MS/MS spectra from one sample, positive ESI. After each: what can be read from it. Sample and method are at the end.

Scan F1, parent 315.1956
Strong [over 40%]: 121.1015 [C9H13+], 315.1946 [C20H27O3+ precursor], 139.0390 [C7H7O3+] | Medium [10 to 40%]: 123.1172 [C9H15+], 81.0705 [C6H9+], 121.0290 [C7H5O2+], 187.1118 [C13H15O+], 105.0702 [C8H9+], 119.0860 [C9H11+], 69.0705 [C5H9+], 187.1485 [C14H19+], 109.1021 [C8H13+], 151.1127 [C10H15O+], 93.0706 [C7H9+], 95.0860 [C7H11+], 147.1175 [C11H15+], 93.0341 [C6H5O+] | Weak [up to 10%]: 173.1325 [C13H17+], 107.0859 [C8H11+], 145.1010 [C11H13+], 135.0809 [C9H11O+], 185.1335 [C14H17+], 159.0803 [C11H11O+], 199.1127 [C14H15O+], 111.0444 [C6H7O2+], 297.1855 [C20H25O2+ loss of H2O], 213.1266, 201.1275 [C14H17O+]
Annotation: Composition C20H27O3+; not identified further. tR 8.5 min.

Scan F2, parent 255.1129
Strong [over 40%]: 255.1129 [C15H15N2O2+ precursor], 227.1180 [C14H15N2O+ loss of CO], 240.0893 [C14H12N2O2+•] | Medium [10 to 40%]: 227.0807, 199.1239 [C13H15N2+ loss of C2O2], 212.0924, 210.0917 [C14H12NO+ loss of CH3NO], 182.0966 [C13H12N+ loss of C2H3NO2] | Weak [up to 10%]: 211.0870 [C13H11N2O+ loss of C2H4O], 239.0809, 225.0661 [C13H9N2O2+ loss of C2H6], 69.0705 [C5H9+], 120.0445 [C7H6NO+], 187.0867 [C11H11N2O+ loss of C4H4O], 237.1020 [C15H13N2O+ loss of H2O], 253.0966, 224.2122, 92.0500 [C6H6N+], 157.1018 [C12H13+ loss of C3H2N2O2], 186.0914 [C12H12NO+ loss of C3H3NO], 123.1162, 54.0033, 56.0641
Annotation: Composition C15H15N2O2+; not identified further. tR 8.5 min.

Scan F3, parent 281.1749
Strong [over 40%]: 99.0445 [C5H7O2+], 165.1275 [C11H17O+] | Medium [10 to 40%]: 263.1644 [C16H23O3+ loss of H2O], 207.1013 [C12H15O3+ loss of C4H10O], 266.9994, 281.1745 [C16H25O4+ precursor], 117.0550 [C5H9O3+], 95.0494 [C6H7O+] | Weak [up to 10%]: 91.0578, 73.0475, 193.0862 [C11H13O3+ loss of C5H12O], 71.0499 [C4H7O+], 109.0654 [C7H9O+], 135.1173 [C10H15+], 69.0707 [C5H9+], 147.1170, 109.1019, 107.0859, 123.1171, 175.0759, 95.0862, 83.0862, 121.1018, 203.1427, 265.0214, 141.0701, 195.0999, 161.0963
Annotation: Likely formula C16H24O4 ([M+H]+, ion C16H25O4+). tR 8.5 min.

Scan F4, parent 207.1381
Strong [over 40%]: 165.1273 [C11H17O+ loss of C2H2O], 207.1380 [C13H19O2+ precursor] | Medium [10 to 40%]: 151.0757 [C9H11O2+ loss of C4H8], 137.0596 [C8H9O2+ loss of C5H10], 147.1169 [C11H15+ loss of C2H4O2], 179.1436 [C12H19O+ loss of CO], 95.0497 [C6H7O+], 161.1323 [C12H17+ loss of CH2O2], 189.1273 [C13H17O+ loss of H2O], 109.0652 [C7H9O+ loss of C6H10O], 119.0861 [C9H11+ loss of C4H8O2], 123.0809 [C8H11O+ loss of C5H8O], 149.0967 [C10H13O+ loss of C3H6O] | Weak [up to 10%]: 105.0706 [C8H9+], 133.1018 [C10H13+ loss of C3H6O2], 121.1015 [C9H13+ loss of C4H6O2], 95.0859 [C7H11+], 83.0863 [C6H11+], 173.0118, 107.0859 [C8H11+], 69.0706 [C5H9+], 74.9678
Annotation: Composition C13H19O2+; not identified further. tR 8.5 min.
Structure candidates for C13H18O2 [M+H]+, most likely first: 4-Oxo-b-ionone, CC(=O)C=CC1=C(C)C(=O)CCC1(C)C 0.11; 3,5,5-trimethyl-4-[(E)-3-oxobut-1-enyl]cyclohex-2-en-1-one, CC(=O)C=CC1C(C)=CC(=O)CC1(C)C 0.06; something else 0.83

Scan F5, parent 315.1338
Strong [over 40%]: 162.0550 [C9H8NO2+] | Medium [10 to 40%]: 297.1230, 255.1122, 166.0867 [C9H12NO2+], 227.1179 [C14H15N2O+ loss of C3H4O3], 187.1113 [C13H15O+] | Weak [up to 10%]: 108.0810 [C7H10N+], 269.1264, 135.0807 [C9H11O+], 224.2145, 287.1406 [C16H19N2O3+ loss of CO], 251.1780, 213.1266, 119.0861 [C9H11+], 300.2229, 273.1837, 103.1048, 91.9473, 83.0982
Annotation: Likely formula C17H18N2O4 ([M+H]+, ion C17H19N2O4+). tR 8.6 min.

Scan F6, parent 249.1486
Strong [over 40%]: 179.0703 [C10H11O3+ loss of C5H10], 249.1482 [C15H21O3+ precursor] | Medium [10 to 40%]: 231.1375, 193.0865 [C11H13O3+ loss of C4H8], 161.1326 [C12H17+ loss of C3H4O3] | Weak [up to 10%]: 203.1429 [C14H19O+ loss of CH2O2], 121.1012 [C9H13+], 113.0237 [C5H5O3+], 133.1011 [C10H13+], 119.0854 [C9H11+], 161.0962 [C11H13O+ loss of C4H8O2], 151.0751 [C9H11O2+ loss of C6H10O], 161.0597 [C10H9O2+ loss of C5H12O], 175.0746, 105.0704 [C8H9+], 83.0861 [C6H11+], 137.0598 [C8H9O2+], 69.0707 [C5H9+], 109.0656, 189.1269, 147.1170, 158.0746, 71.0253
Annotation: Composition C15H21O3+; not identified further. tR 8.6 min.

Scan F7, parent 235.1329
Strong [over 40%]: 235.1327 [C14H19O3+ precursor], 189.1275 [C13H17O+ loss of CH2O2], 175.1118 [C12H15O+ loss of C2H4O2], 83.0497 [C5H7O+], 217.1224 [C14H17O2+ loss of H2O] | Medium [10 to 40%]: 147.1170 [C11H15+ loss of C3H4O3], 107.0859 [C8H11+], 119.0858 [C9H11+], 175.0757 [C11H11O2+ loss of C3H8O], 133.1012 [C10H13+], 109.0649 [C7H9O+], 147.0807 [C10H11O+ loss of C4H8O2], 151.0748 [C9H11O2+ loss of C5H8O], 105.0708 [C8H9+], 136.0885 [C9H12O+•], 171.1169 [C13H15+ loss of CH2O2 + H2O], 179.1071 [C11H15O2+ loss of C3H4O], 161.1326 [C12H17+ loss of C2H2O3], 133.0647 [C9H9O+], 81.0703 [C6H9+], 57.0706 [C4H9+], 135.0806 [C9H11O+], 179.0700 [C10H11O3+ loss of C4H8], 123.0807 [C8H11O+], 161.0600 [C10H9O2+ loss of C4H10O], 121.0647 [C8H9O+], 202.0991 [C13H14O2+•], 161.0966 [C11H13O+ loss of C3H6O2]
Annotation: Likely formula C14H18O3 ([M+H]+, ion C14H19O3+). tR 8.7 min.

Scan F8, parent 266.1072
Strong [over 40%]: 198.0445 [C6H8N5OS+ loss of C5H8], 210.0445 [C7H8N5OS+ loss of C4H8] | Medium [10 to 40%]: 69.0705 [C5H9+], 266.1077 [C11H16N5OS+ precursor] | Weak [up to 10%]: 165.1237, 242.8726, 135.8461
Annotation: Likely formula C11H15N5OS ([M+H]+, ion C11H16N5OS+). Class: Imidazopyrimidines. tR 8.7 min.
Structure candidates for C11H15N5OS [M+H]+, most likely first: CSc1nc(NCC=C(C)C)c2[nH]c(=O)[nH]c2n1 (in silico) 0.14; something else 0.86

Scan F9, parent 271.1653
Strong [over 40%]: 157.0972 [C7H13N2O2+], 225.1602 [C12H21N2O2+ loss of CH2O2] | Medium [10 to 40%]: 69.0703 [C5H9+], 141.1026 [C7H13N2O+] | Weak [up to 10%]: 86.0972 [C5H12N+], 224.2146, 81.0705 [C6H9+], 51.9628
Annotation: Likely formula C13H22N2O4 ([M+H]+, ion C13H23N2O4+). tR 8.7 min.

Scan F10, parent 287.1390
Strong [over 40%]: 269.1282 [C16H17N2O2+ loss of H2O] | Medium [10 to 40%]: 243.1130 [C14H15N2O2+ loss of C2H4O], 287.1385 [C16H19N2O3+ precursor], 176.1071 [C11H14NO+], 261.1224, 187.1234 [C12H15N2+] | Weak [up to 10%]: 215.1182 [C13H15N2O+ loss of C3H4O2], 216.1017 [C13H14NO2+ loss of C3H5NO], 188.1071 [C12H14NO+ loss of C4H5NO2], 241.1334 [C15H17N2O+ loss of CH2O2], 213.1024 [C13H13N2O+ loss of C3H6O2], 241.0971
Annotation: Composition C16H19N2O3+; not identified further. tR 8.8 min.

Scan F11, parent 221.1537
Strong [over 40%]: 175.1482 [C13H19+ loss of CH2O2], 91.0580 | Medium [10 to 40%]: 73.0474, 221.1539 [C14H21O2+ precursor], 69.0706 [C5H9+], 119.0858 [C9H11+], 121.1013 [C9H13+], 193.1591 [C13H21O+ loss of CO], 133.1013 [C10H13+ loss of C4H8O2], 107.0858 [C8H11+], 95.0862 [C7H11+], 165.0911 [C10H13O2+ loss of C4H8], 135.1172 [C10H15+ loss of C4H6O2] | Weak [up to 10%]: 203.1434 [C14H19O+ loss of H2O], 147.1171 [C11H15+ loss of C3H6O2], 177.1637 [C13H21+ loss of CO2], 93.0705 [C7H9+], 139.0759 [C8H11O2+ loss of C6H10], 151.0760 [C9H11O2+ loss of C5H10], 105.0704 [C8H9+], 109.1015 [C8H13+], 81.0704 [C6H9+], 83.0860 [C6H11+], 153.0909 [C9H13O2+ loss of C5H8], 137.0962 [C9H13O+ loss of C5H8O], 55.0549, 123.1169, 111.0808
Annotation: Composition C14H21O2+; not identified further. tR 8.8 min.

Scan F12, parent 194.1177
Strong [over 40%]: 194.1176 [C11H16NO2+ precursor] | Medium [10 to 40%]: 135.0442 [C8H7O2+ loss of C3H9N], 176.1067 [C11H14NO+ loss of H2O], 58.0658 [C3H8N+], 138.0914 [C8H12NO+ loss of C3H4O] | Weak [up to 10%]: 166.1228 [C10H16NO+ loss of CO], 141.9702, 170.9733, 149.0594 [C9H9O2+ loss of C2H7N], 149.0954, 165.0788 [C9H11NO2+•]
Annotation: Composition C11H16NO2+; not identified further. tR 8.8 min.
Structure candidates for C11H15NO2 [M+H]+, most likely first: 2-amino-1-(4-methoxyphenyl)butan-1-one, CCC(N)C(=O)c1ccc(OC)cc1 0.32; something else 0.68

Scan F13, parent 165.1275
Strong [over 40%]: 95.0496 [C6H7O+ loss of C5H10], 165.1275 [C11H17O+ precursor] | Medium [10 to 40%]: 109.0648 [C7H9O+ loss of C4H8], 141.9789, 107.0857 [C8H11+ loss of C3H6O], 109.1013 [C8H13+ loss of C3H4O], 119.0860 [C9H11+ loss of C2H6O], 147.1171 [C11H15+ loss of H2O], 105.0701 [C8H9+ loss of C3H8O], 95.0858 [C7H11+ loss of C4H6O] | Weak [up to 10%]: 118.9635, 141.9686, 137.0962 [C9H13O+ loss of C2H4], 93.0701 [C7H9+ loss of C4H8O], 147.0802, 123.1169 [C9H15+ loss of C2H2O], 83.0860 [C6H11+ loss of C5H6O], 121.1019 [C9H13+ loss of C2H4O], 93.0031, 87.0800 [C5H11O+ loss of C6H6]
Annotation: Composition C11H17O+; not identified further. tR 8.9 min.

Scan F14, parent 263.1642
Strong [over 40%]: 121.1013 [C9H13+] | Medium [10 to 40%]: 263.1647 [C16H23O3+ precursor], 127.0390 [C6H7O3+], 99.0443 [C5H7O2+], 71.0498 [C4H7O+] | Weak [up to 10%]: 93.0704 [C7H9+], 149.0966 [C10H13O+], 107.0859 [C8H11+], 245.1539 [C16H21O2+ loss of H2O], 161.0977, 147.1177 [C11H15+], 133.1003, 119.0852 [C9H11+], 200.1914, 97.0648 [C6H9O+], 149.0424, 51.9643
Annotation: Composition C16H23O3+; not identified further. tR 8.9 min.

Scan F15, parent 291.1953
Strong [over 40%]: 291.1948 [C18H27O3+ precursor] | Medium [10 to 40%]: 123.0441 [C7H7O2+], 179.1066 [C11H15O2+], 215.1431 [C15H19O+ loss of C3H8O2], 145.1014 [C11H13+], 171.1171 [C13H15+], 107.0854 [C8H11+], 231.1732, 189.1281 [C13H17O+], 121.1012 [C9H13+] | Weak [up to 10%]: 147.1160, 159.1168 [C12H15+], 273.1849 [C18H25O2+ loss of H2O], 157.1011 [C12H13+], 71.0502 [C4H7O+], 133.1012 [C10H13+], 95.0858 [C7H11+], 161.1317, 149.0968 [C10H13O+], 154.9608, 185.1332 [C14H17+], 52.0706
Annotation: Composition C18H27O3+; not identified further. tR 9.0 min.

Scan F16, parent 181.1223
Strong [over 40%]: 181.1223 [C11H17O2+ precursor] | Medium [10 to 40%]: 135.1169 [C10H15+ loss of CH2O2], 163.1117 [C11H15O+ loss of H2O], 107.0858 [C8H11+ loss of C3H6O2], 121.1014 [C9H13+ loss of C2H4O2] | Weak [up to 10%]: 95.0860 [C7H11+ loss of C4H6O2], 145.1012 [C11H13+ loss of 2 H2O], 93.0703 [C7H9+ loss of C4H8O2], 139.0754 [C8H11O2+ loss of C3H6], 81.0704 [C6H9+], 123.0806 [C8H11O+ loss of C3H6O], 59.0498 [C3H7O+], 125.0597 [C7H9O2+ loss of C4H8], 119.0857 [C9H11+ loss of C2H6O2], 153.1272 [C10H17O+ loss of CO], 79.0548 [C6H7+], 121.0650 [C8H9O+ loss of C3H8O], 69.0706 [C5H9+], 109.1014 [C8H13+ loss of C3H4O2], 137.1322 [C10H17+ loss of CO2], 57.0706 [C4H9+], 111.0806, 97.0652 [C6H9O+ loss of C5H8O], 69.0341 [C4H5O+]
Annotation: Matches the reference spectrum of Dihydroactinidiolide. Formula C11H16O2, ion [M+H]+, structure C1(=O)C=C2C(C)(C)CCCC2(C)O1. Compound class: Benzofurans. tR 9.1 min.

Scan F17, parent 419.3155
Strong [over 40%]: 71.0861 [C5H11+], 149.0235 [C8H5O3+], 57.0705 [C4H9+], 85.1017 [C6H13+] | Weak [up to 10%]: 303.3145, 156.1469, 384.0647, 232.7948, 390.8959, 383.9949, 177.8639, 80.0869
Annotation: Formula only (level 4): C26H42O4, [M+H]+. tR 9.2 min.

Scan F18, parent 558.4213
Strong [over 40%]: 59.0498 [C3H7O+] | Medium [10 to 40%]: 117.0913 [C6H13O2+] | Weak [up to 10%]: 303.3445, 232.8160, 57.0343 [C3H5O+], 519.5868, 91.9244, 181.8222, 468.7582
Annotation: C27H56O10, seen as [M+NH4]+; assigned to PPG (9), CC(O)COC(C)COC(C)COC(C)COC(C)COC(C)COC(C)COC(C)COC(C)CO. Class: Organooxygen compounds. tR 9.2 min.
Structure candidates for C27H56O10 [M+NH4]+, most likely first: PPG (9), CC(O)COC(C)COC(C)COC(C)COC(C)COC(C)COC(C)COC(C)COC(C)CO 0.95; something else 0.05

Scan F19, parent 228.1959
Strong [over 40%]: 95.0859 [C7H11+], 109.1015 [C8H13+], 81.0704 [C6H9+], 83.0859 [C6H11+] | Medium [10 to 40%]: 67.0547 [C5H7+], 175.1489 [C13H19+ loss of 2 H2O + NH3], 55.0549 [C4H7+], 69.0705 [C5H9+], 97.1016 [C7H13+], 57.0704 [C4H9+], 60.0449 [C2H6NO+], 133.1012 [C10H13+ loss of C3H13NO2], 93.0702 [C7H9+], 193.1590 [C13H21O+ loss of H2O + NH3], 85.0650 [C5H9O+] | Weak [up to 10%]: 71.0862 [C5H11+], 119.0852 [C9H11+], 137.0954, 151.1483 [C11H19+ loss of C2H7NO2], 147.1161, 111.0807 [C7H11O+], 79.0547 [C6H7+], 108.1254
Annotation: Composition C13H26NO2+; not identified further. tR 9.4 min.

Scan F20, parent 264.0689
Strong [over 40%]: 246.0582 [C13H12NO2S+ loss of H2O], 218.0634 [C12H12NOS+ loss of CH2O2], 204.0478 [C11H10NOS+ loss of C2H4O2] | Medium [10 to 40%]: 264.0687 [C13H14NO3S+ precursor] | Weak [up to 10%]: 219.0475 [C12H11O2S+ loss of CH3NO], 213.0781, 203.0375, 246.0795
Annotation: Likely formula C13H13NO3S ([M+H]+, ion C13H14NO3S+). tR 9.4 min.

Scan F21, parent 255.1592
Strong [over 40%]: 195.1381 [C12H19O2+ loss of C2H4O2] | Medium [10 to 40%]: 109.1015 [C8H13+], 57.0705 [C4H9+], 139.0756 [C8H11O2+], 151.1483 [C11H19+], 149.1318, 137.0960 [C9H13O+], 167.1430 [C11H19O+ loss of C3H4O3], 95.0860 [C7H11+] | Weak [up to 10%]: 125.0962 [C8H13O+], 135.0806 [C9H11O+], 111.0807 [C7H11O+], 191.1420, 83.0862 [C6H11+], 123.1174 [C9H15+], 107.0858, 135.1167, 153.0913, 177.1277, 175.1488, 149.1207, 139.0138, 69.0705, 227.0398, 59.0499
Annotation: Likely formula C14H22O4 ([M+H]+, ion C14H23O4+). tR 9.7 min.

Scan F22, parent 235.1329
Strong [over 40%]: 165.0547 [C9H9O3+ loss of C5H10], 235.1324 [C14H19O3+ precursor] | Medium [10 to 40%]: 179.0700 [C10H11O3+ loss of C4H8], 179.1066 [C11H15O2+ loss of C3H4O], 189.1275 [C13H17O+ loss of CH2O2], 217.1221 [C14H17O2+ loss of H2O], 57.0705 [C4H9+], 121.1011 [C9H13+] | Weak [up to 10%]: 221.0721, 119.0856 [C9H11+], 175.1483, 147.1168 [C11H15+ loss of C3H4O3], 161.1322 [C12H17+ loss of C2H2O3], 133.1012 [C10H13+], 163.1119 [C11H15O+ loss of C3H4O2], 69.0702 [C5H9+], 175.1115 [C12H15O+ loss of C2H4O2], 107.0859 [C8H11+], 95.0858 [C7H11+], 109.1016 [C8H13+], 157.1001, 55.0551, 226.1750
Annotation: Composition C14H19O3+; not identified further. tR 9.7 min.

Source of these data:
Source: Stanieria cyanosphaera SAG 33.87
Mass spectrometer: Q Exactive HF
Material: culture supernatant (SPE)
Method: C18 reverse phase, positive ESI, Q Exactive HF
Extract: solid-phase extraction of supernatant
Dataset: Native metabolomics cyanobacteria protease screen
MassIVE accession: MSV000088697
